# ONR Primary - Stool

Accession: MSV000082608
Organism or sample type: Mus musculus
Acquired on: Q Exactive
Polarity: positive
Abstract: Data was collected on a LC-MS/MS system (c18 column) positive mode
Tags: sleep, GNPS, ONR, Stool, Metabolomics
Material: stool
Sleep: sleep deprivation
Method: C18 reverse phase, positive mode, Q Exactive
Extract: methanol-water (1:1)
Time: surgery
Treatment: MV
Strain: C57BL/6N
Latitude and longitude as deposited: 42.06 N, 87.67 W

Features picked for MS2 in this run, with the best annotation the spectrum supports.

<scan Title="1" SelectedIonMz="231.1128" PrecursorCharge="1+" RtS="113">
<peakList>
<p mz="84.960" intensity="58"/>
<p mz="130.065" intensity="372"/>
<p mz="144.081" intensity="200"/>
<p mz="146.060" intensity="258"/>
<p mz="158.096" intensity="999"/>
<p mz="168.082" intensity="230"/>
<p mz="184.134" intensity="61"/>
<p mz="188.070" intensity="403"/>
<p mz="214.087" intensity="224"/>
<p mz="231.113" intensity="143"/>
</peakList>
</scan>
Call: [M+H]+, C13H14N2O2, CC1NC(C(=O)O)Cc2c1[nH]c1ccccc21, Tetrahydroharman-3-carboxylic acid [level 2].
Annotated peaks: 231.113 = C13H15N2O2+ precursor; 214.087 = C13H12NO2+ (NH3 lost); 188.070 = C11H10NO2+ (C2H5N lost); 168.082 = C12H10N+ (CH5NO2 lost); 158.096 = C11H12N+ (C2H3NO2 lost); 146.060 = C9H8NO+ (C4H7NO lost); 144.081 = C10H10N+ (C3H5NO2 lost); 130.065 = C9H8N+ indolylmethyl (quinolinium)

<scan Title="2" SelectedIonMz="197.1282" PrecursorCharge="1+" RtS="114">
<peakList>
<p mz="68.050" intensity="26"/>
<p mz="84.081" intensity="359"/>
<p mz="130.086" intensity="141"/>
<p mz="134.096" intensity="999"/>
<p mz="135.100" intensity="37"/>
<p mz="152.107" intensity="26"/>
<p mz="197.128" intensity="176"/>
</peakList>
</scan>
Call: Composition C10H17N2O2+; not identified further.
Annotated peaks: 197.128 = C10H17N2O2+ precursor; 134.096 = C9H12N+ (CH5NO2 lost); 130.086 = C6H12NO2+ (C4H5N lost); 84.081 = C5H10N+ (C5H7NO2 lost)

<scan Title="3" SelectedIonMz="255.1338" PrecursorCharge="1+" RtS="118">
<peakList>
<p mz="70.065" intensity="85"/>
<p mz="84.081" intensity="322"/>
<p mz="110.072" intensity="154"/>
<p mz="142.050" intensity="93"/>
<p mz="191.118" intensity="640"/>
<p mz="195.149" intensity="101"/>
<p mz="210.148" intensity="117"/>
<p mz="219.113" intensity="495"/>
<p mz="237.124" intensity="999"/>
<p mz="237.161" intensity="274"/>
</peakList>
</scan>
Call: Ion C12H19N2O4+, likely [M+H]+ of C12H18N2O4; structure open.
Annotated peaks: 237.124 = C12H17N2O3+ (H2O lost); 219.113 = C12H15N2O2+ (2 H2O lost); 191.118 = C11H15N2O+ (CH2O2 + H2O lost); 142.050 = C6H8NO3+ (C6H11NO lost); 84.081 = C5H10N+ (C7H9NO4 lost); 70.065 = C4H8N+ (C8H11NO4 lost)
Structure candidates for C12H18N2O4 [M+H]+, most likely first: pyrraline, NC(CCCCn1c(C=O)ccc1CO)C(=O)O, p=0.10; not listed, p=0.90
